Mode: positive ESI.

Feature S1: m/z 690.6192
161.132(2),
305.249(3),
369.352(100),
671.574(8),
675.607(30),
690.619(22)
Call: Fragments are those of a cholesteryl ester. Mass fits CE 20:4, C47H76O2, as [M+NH4]+. It comes off at 638 s.
Peaks:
369.352 = C27H45+
690.619 = C47H80NO2+ precursor

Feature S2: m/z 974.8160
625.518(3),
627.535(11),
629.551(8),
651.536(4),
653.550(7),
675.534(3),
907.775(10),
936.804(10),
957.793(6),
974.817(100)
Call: Composition C63H108NO6+; not identified further. (p = 0.99). It comes off at 620 s.
Peaks:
625.518 = C41H69O4+
627.535 = C41H71O4+
629.551 = C41H73O4+
651.536 = C43H71O4+
653.550 = C43H73O4+
675.534 = C45H71O4+
907.775 = C59H103O6+
936.804 = C60H106NO6+
957.793 = C63H105O6+
974.817 = C63H108NO6+ precursor

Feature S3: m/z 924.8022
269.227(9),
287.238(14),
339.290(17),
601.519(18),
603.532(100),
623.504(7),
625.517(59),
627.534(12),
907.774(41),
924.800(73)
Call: triacylglycerol; TG 56:6; C59H102O6; [M+NH4]+. It comes off at 621 s.
Peaks:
269.227 = C20H29+
287.238 = C20H31O+
339.290 = C21H39O3+
601.519 = C39H69O4+
603.532 = C39H71O4+
623.504 = C41H67O4+
625.517 = C41H69O4+
627.534 = C41H71O4+
907.774 = C59H103O6+
924.800 = C59H106NO6+ precursor

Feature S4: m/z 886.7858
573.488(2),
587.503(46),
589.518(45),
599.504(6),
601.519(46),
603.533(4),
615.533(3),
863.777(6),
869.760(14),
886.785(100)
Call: Level 3: TG 53:4 | C56H100O6 | [M+NH4]+. Sum composition; the individual chains are not resolved. It comes off at 616 s.
Peaks:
573.488 = C37H65O4+
587.503 = C38H67O4+
589.518 = C38H69O4+
599.504 = C39H67O4+
601.519 = C39H69O4+
603.533 = C39H71O4+
615.533 = C40H71O4+
869.760 = C56H101O6+
886.785 = C56H104NO6+ precursor

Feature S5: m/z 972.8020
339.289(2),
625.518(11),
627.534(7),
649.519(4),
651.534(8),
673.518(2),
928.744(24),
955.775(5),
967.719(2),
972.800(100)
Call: Composition C63H106NO6+; not identified further. (p = 0.99). It comes off at 609 s.
Peaks:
339.289 = C21H39O3+
625.518 = C41H69O4+
627.534 = C41H71O4+
649.519 = C43H69O4+
651.534 = C43H71O4+
673.518 = C45H69O4+
928.744 = C60H98NO6+
955.775 = C63H103O6+
972.800 = C63H106NO6+ precursor

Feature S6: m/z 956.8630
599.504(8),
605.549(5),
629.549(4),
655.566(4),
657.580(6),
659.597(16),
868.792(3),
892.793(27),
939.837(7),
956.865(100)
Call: Level 3: TG 58:4 | C61H110O6 | [M+NH4]+. Only the total of carbons and double bonds is known. It comes off at 655 s.
Peaks:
599.504 = C39H67O4+
605.549 = C39H73O4+
629.549 = C41H73O4+
655.566 = C43H75O4+
657.580 = C43H77O4+
659.597 = C43H79O4+
868.792 = C60H102NO2+
892.793 = C59H104O5+•
939.837 = C61H111O6+
956.865 = C61H114NO6+ precursor

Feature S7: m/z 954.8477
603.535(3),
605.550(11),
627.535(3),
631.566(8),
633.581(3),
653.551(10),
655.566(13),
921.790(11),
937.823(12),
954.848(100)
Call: [M+NH4]+ of TG 58:5, C61H108O6 (rule-based lipid annotation). It comes off at 644 s.
Peaks:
603.535 = C39H71O4+
605.550 = C39H73O4+
627.535 = C41H71O4+
631.566 = C41H75O4+
633.581 = C41H77O4+
653.551 = C43H73O4+
655.566 = C43H75O4+
937.823 = C61H109O6+
954.848 = C61H112NO6+ precursor

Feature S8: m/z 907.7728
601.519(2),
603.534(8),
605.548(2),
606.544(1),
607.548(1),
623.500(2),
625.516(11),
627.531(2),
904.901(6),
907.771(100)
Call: Ion C57H104NaO6+, likely [M+Na]+ of C57H104O6; structure open. (p = 0.97). It comes off at 636 s.
Peaks:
607.548 = C42H71O2+
623.500 = C39H68NaO4+
625.516 = C39H70NaO4+
627.531 = C39H72NaO4+
907.771 = C57H104NaO6+ precursor

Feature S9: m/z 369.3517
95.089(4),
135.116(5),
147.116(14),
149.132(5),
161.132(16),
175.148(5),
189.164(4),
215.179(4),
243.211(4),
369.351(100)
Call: Composition C27H45+; not identified further. (p = 1.00). It comes off at 617 s.
Peaks:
135.116 = C10H15+
147.116 = C11H15+
149.132 = C11H17+
161.132 = C12H17+
175.148 = C13H19+
189.164 = C14H21+
215.179 = C16H23+
243.211 = C18H27+
369.351 = C27H45+ precursor

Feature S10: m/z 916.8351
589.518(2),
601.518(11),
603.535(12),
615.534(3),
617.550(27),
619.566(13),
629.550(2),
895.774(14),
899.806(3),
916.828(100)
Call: Lipid: TG 55:3 (C58H106O6, [M+NH4]+). It comes off at 644 s.
Peaks:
589.518 = C38H69O4+
601.518 = C39H69O4+
603.535 = C39H71O4+
615.534 = C40H71O4+
617.550 = C40H73O4+
619.566 = C40H75O4+
629.550 = C41H73O4+
899.806 = C58H107O6+
916.828 = C58H110NO6+ precursor

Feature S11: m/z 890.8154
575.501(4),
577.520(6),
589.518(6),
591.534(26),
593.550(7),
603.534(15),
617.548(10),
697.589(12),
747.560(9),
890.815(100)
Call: Level 3: TG 53:2 | C56H104O6 | [M+NH4]+. It comes off at 643 s.
Peaks:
575.501 = C37H67O4+
577.520 = C37H69O4+
589.518 = C38H69O4+
591.534 = C38H71O4+
593.550 = C38H73O4+
603.534 = C39H71O4+
617.548 = C40H73O4+
890.815 = C56H108NO6+ precursor

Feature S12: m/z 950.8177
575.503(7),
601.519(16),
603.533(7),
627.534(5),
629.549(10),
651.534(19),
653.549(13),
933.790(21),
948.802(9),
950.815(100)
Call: Composition C61H108NO6+; not identified further. Likely class: Glycerolipids. (p = 0.99). It comes off at 622 s.
Peaks:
575.503 = C37H67O4+
601.519 = C39H69O4+
603.533 = C39H71O4+
627.534 = C41H71O4+
629.549 = C41H73O4+
651.534 = C43H71O4+
653.549 = C43H73O4+
933.790 = C61H105O6+
950.815 = C61H108NO6+ precursor

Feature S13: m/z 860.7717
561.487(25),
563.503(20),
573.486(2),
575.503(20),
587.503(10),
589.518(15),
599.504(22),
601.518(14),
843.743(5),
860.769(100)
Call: Level 3: TG 51:3 | C54H98O6 | [M+NH4]+. Only the total of carbons and double bonds is known. It comes off at 613 s.
Peaks:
561.487 = C36H65O4+
563.503 = C36H67O4+
573.486 = C37H65O4+
575.503 = C37H67O4+
587.503 = C38H67O4+
589.518 = C38H69O4+
601.518 = C39H69O4+
843.743 = C54H99O6+
860.769 = C54H102NO6+ precursor

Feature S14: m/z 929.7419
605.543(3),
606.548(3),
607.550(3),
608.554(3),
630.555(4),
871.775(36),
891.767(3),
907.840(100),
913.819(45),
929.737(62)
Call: Unassigned. It comes off at 651 s.

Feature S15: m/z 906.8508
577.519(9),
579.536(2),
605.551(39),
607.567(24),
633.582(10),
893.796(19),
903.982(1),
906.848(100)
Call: Level 3: TG 54:1 | C57H108O6 | [M+NH4]+. It comes off at 662 s.
Peaks:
577.519 = C37H69O4+
579.536 = C37H71O4+
605.551 = C39H73O4+
607.567 = C39H75O4+
633.582 = C41H77O4+
906.848 = C57H112NO6+ precursor

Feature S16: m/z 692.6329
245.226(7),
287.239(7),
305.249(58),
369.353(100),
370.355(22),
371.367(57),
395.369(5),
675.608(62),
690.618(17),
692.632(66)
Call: Fragments are those of a cholesteryl ester. Mass fits CE 20:3, C47H78O2, as [M+NH4]+. Double-bond position and branching are not determined. It comes off at 639 s.
Peaks:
245.226 = C18H29+
287.239 = C20H31O+
305.249 = C20H33O2+
369.353 = C27H45+
371.367 = C27H47+
395.369 = C29H47+
675.608 = C47H79O2+
692.632 = C47H82NO2+ precursor

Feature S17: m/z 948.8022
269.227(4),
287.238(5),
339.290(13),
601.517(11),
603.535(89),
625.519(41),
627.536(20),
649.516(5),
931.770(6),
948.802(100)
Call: [M+NH4]+ of TG 58:8, C61H102O6 (rule-based lipid annotation). It comes off at 621 s.
Peaks:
269.227 = C20H29+
287.238 = C20H31O+
339.290 = C21H39O3+
601.517 = C39H69O4+
603.535 = C39H71O4+
625.519 = C41H69O4+
627.536 = C41H71O4+
649.516 = C43H69O4+
948.802 = C61H106NO6+ precursor

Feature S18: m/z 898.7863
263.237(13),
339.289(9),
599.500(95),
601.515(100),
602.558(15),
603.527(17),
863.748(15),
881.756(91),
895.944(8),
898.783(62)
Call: triacylglycerol; TG 54:5; C57H100O6; [M+NH4]+. Sum composition; the individual chains are not resolved. It comes off at 611 s.
Peaks:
263.237 = C18H31O+
339.289 = C21H39O3+
603.527 = C38H69NO4+•
863.748 = C57H99O5+
881.756 = C57H101O6+
898.783 = C57H104NO6+ precursor

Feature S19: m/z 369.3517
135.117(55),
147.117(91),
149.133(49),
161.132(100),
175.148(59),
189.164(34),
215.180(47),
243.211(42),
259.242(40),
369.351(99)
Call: Composition C27H45+; not identified further. Likely class: Steroids and steroid derivatives. (p = 1.00) Co-elutes with S16, which gives this ion as a fragment: possibly formed in the source. It comes off at 638 s.
Peaks:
135.117 = C10H15+
147.117 = C11H15+
149.133 = C11H17+
161.132 = C12H17+
175.148 = C13H19+
189.164 = C14H21+
215.180 = C16H23+
243.211 = C18H27+
259.242 = C19H31+
369.351 = C27H45+ precursor

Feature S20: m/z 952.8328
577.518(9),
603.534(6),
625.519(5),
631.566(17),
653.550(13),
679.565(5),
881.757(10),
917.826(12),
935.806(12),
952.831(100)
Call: Composition C61H110NO6+; not identified further. Likely class: Glycerolipids. (p = 1.00). It comes off at 635 s.
Peaks:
577.518 = C37H69O4+
603.534 = C39H71O4+
625.519 = C41H69O4+
631.566 = C41H75O4+
653.550 = C43H73O4+
679.565 = C45H75O4+
881.757 = C57H101O6+
917.826 = C61H107NO4+•
935.806 = C61H107O6+
952.831 = C61H110NO6+ precursor

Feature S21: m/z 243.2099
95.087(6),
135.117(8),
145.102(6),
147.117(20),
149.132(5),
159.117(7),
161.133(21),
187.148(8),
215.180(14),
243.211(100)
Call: Composition C18H27+; not identified further. (p = 1.00). It comes off at 630 s.
Peaks:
135.117 = C10H15+
145.102 = C11H13+
147.117 = C11H15+
149.132 = C11H17+
159.117 = C12H15+
161.133 = C12H17+
187.148 = C14H19+
215.180 = C16H23+
243.211 = C18H27+ precursor

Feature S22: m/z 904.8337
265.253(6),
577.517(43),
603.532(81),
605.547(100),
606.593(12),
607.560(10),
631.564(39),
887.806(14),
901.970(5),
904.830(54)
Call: Level 3: TG 54:2 | C57H106O6 | [M+NH4]+. Only the total of carbons and double bonds is known. It comes off at 647 s.
Peaks:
265.253 = C18H33O+
577.517 = C37H69O4+
631.564 = C41H75O4+
887.806 = C57H107O6+
904.830 = C57H110NO6+ precursor

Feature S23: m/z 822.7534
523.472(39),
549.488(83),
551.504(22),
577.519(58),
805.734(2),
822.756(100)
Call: Level 3: TG 48:1 | C51H96O6 | [M+NH4]+. It comes off at 615 s.
Peaks:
523.472 = C33H63O4+
549.488 = C35H65O4+
551.504 = C35H67O4+
577.519 = C37H69O4+
822.756 = C51H100NO6+ precursor

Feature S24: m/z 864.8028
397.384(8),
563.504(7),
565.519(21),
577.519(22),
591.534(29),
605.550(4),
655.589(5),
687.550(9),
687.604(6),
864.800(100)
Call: [M+NH4]+ of TG 51:1, C54H102O6 (rule-based lipid annotation). It comes off at 642 s.
Peaks:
397.384 = C29H49+
563.504 = C36H67O4+
565.519 = C36H69O4+
577.519 = C37H69O4+
591.534 = C38H71O4+
605.550 = C39H73O4+
655.589 = C40H79O6+
864.800 = C54H106NO6+ precursor

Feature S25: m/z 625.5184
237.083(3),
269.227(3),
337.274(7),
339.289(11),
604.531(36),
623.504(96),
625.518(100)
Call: Not annotated. It comes off at 610 s.

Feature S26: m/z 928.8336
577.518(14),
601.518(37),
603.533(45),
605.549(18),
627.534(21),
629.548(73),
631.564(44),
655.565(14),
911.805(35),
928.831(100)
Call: triacylglycerol; TG 56:4; C59H106O6; [M+NH4]+. Sum composition; the individual chains are not resolved. It comes off at 640 s.
Peaks:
577.518 = C37H69O4+
601.518 = C39H69O4+
603.533 = C39H71O4+
605.549 = C39H73O4+
627.534 = C41H71O4+
629.548 = C41H73O4+
631.564 = C41H75O4+
655.565 = C43H75O4+
911.805 = C59H107O6+
928.831 = C59H110NO6+ precursor

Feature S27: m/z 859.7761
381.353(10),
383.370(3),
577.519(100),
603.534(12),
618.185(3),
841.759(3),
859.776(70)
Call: Ion C55H103O6+, likely [M+H]+ of C55H102O6; structure open. (p = 0.95). It comes off at 635 s.
Peaks:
381.353 = C28H45+
577.519 = C37H69O4+
603.534 = C39H71O4+
859.776 = C55H103O6+ precursor

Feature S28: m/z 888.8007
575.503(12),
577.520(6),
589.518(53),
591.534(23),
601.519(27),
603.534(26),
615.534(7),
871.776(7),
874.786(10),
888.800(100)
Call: [M+NH4]+ of TG 53:3, C56H102O6 (rule-based lipid annotation). Sum composition; the individual chains are not resolved. It comes off at 629 s.
Peaks:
575.503 = C37H67O4+
577.520 = C37H69O4+
589.518 = C38H69O4+
591.534 = C38H71O4+
601.519 = C39H69O4+
603.534 = C39H71O4+
615.534 = C40H71O4+
871.776 = C56H103O6+
874.786 = C55H104NO6+
888.800 = C56H106NO6+ precursor

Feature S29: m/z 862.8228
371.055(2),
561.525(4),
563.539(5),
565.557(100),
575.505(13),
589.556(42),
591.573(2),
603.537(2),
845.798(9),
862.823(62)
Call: Ion formula probably C55H108NO5+. It comes off at 659 s.
Peaks:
561.525 = C37H69O3+
563.539 = C37H71O3+
565.557 = C37H73O3+
589.556 = C39H73O3+
845.798 = C55H105O5+
862.823 = C55H108NO5+ precursor

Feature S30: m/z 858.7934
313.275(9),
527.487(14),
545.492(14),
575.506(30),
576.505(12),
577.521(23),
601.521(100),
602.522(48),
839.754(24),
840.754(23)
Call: Ion C55H104NO5+, likely [M+NH4]+ of C55H100O5; structure open. (p = 0.98). It comes off at 624 s.
Peaks:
313.275 = C19H37O3+
527.487 = C36H63O2+
545.492 = C36H65O3+
575.506 = C37H67O4+
577.521 = C37H69O4+
601.521 = C39H69O4+
840.754 = C55H100O5+•

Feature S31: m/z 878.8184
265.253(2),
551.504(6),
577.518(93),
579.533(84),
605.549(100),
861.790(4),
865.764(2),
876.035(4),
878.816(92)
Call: [M+NH4]+ of TG 52:1, C55H104O6 (rule-based lipid annotation). It comes off at 647 s.
Peaks:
551.504 = C35H67O4+
577.518 = C37H69O4+
579.533 = C37H71O4+
605.549 = C39H73O4+
878.816 = C55H108NO6+ precursor

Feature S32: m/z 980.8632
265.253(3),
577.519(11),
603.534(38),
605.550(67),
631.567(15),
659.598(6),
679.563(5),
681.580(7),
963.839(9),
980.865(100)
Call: Lipid: TG 60:6 (C63H110O6, [M+NH4]+). Only the total of carbons and double bonds is known. It comes off at 647 s.
Peaks:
265.253 = C18H33O+
577.519 = C37H69O4+
603.534 = C39H71O4+
605.550 = C39H73O4+
631.567 = C41H75O4+
659.598 = C43H79O4+
681.580 = C45H77O4+
963.839 = C63H111O6+
980.865 = C63H114NO6+ precursor

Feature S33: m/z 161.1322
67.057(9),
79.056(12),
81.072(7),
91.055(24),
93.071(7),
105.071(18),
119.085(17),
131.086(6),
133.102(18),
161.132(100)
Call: Composition C12H17+; not identified further. (p = 0.99). It comes off at 630 s.
Peaks:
91.055 = C7H7+
93.071 = C7H9+
105.071 = C8H9+
119.085 = C9H11+
131.086 = C10H11+
133.102 = C10H13+
161.132 = C12H17+ precursor

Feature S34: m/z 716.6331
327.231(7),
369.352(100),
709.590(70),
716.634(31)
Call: Level 3: CE 22:5 | C49H78O2 | [M+NH4]+. The chain is known only by its carbons and double bonds. It comes off at 639 s.
Peaks:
327.231 = C22H31O2+
369.352 = C27H45+
716.634 = C49H82NO2+ precursor

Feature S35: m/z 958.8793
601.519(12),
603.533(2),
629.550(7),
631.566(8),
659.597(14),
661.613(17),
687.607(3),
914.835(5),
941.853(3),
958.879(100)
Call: triacylglycerol; TG 58:3; C61H112O6; [M+NH4]+. Only the total of carbons and double bonds is known. It comes off at 664 s.
Peaks:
601.519 = C39H69O4+
603.533 = C39H71O4+
629.550 = C41H73O4+
631.566 = C41H75O4+
659.597 = C43H79O4+
661.613 = C43H81O4+
914.835 = C59H110O6+•
941.853 = C61H113O6+
958.879 = C61H116NO6+ precursor

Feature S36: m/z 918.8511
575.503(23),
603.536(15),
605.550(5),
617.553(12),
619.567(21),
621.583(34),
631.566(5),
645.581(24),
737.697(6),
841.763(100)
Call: Lipid: TG 55:2 (C58H108O6, [M+NH4]+). Only the total of carbons and double bonds is known. It comes off at 657 s.
Peaks:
575.503 = C37H67O4+
603.536 = C39H71O4+
605.550 = C39H73O4+
617.553 = C40H73O4+
619.567 = C40H75O4+
621.583 = C40H77O4+
631.566 = C41H75O4+
645.581 = C42H77O4+
841.763 = C55H101O5+

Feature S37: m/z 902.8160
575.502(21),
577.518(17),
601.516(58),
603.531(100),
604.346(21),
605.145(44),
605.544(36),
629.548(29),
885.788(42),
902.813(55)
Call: [M+NH4]+ of TG 54:3, C57H104O6 (rule-based lipid annotation). It comes off at 636 s.
Peaks:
575.502 = C37H67O4+
577.518 = C37H69O4+
629.548 = C41H73O4+
885.788 = C57H105O6+
902.813 = C57H108NO6+ precursor

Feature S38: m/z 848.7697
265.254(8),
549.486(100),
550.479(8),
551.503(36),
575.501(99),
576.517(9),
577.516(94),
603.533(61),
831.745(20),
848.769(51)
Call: [M+NH4]+ of TG 50:2, C53H98O6 (rule-based lipid annotation). Sum composition; the individual chains are not resolved. It comes off at 618 s.
Peaks:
265.254 = C18H33O+
549.486 = C35H65O4+
551.503 = C35H67O4+
575.501 = C37H67O4+
603.533 = C39H71O4+
831.745 = C53H99O6+
848.769 = C53H102NO6+ precursor

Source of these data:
Sample origin: Mus musculus
Material: plasma
Method: QTOF positive mode
Time: 10.1 months of age
Treatment: Mediterranean diet (maternal)
Title: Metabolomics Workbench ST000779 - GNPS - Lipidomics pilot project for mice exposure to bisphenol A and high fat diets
Tags: Metabolomics Workbench, ST000779, MS analysis
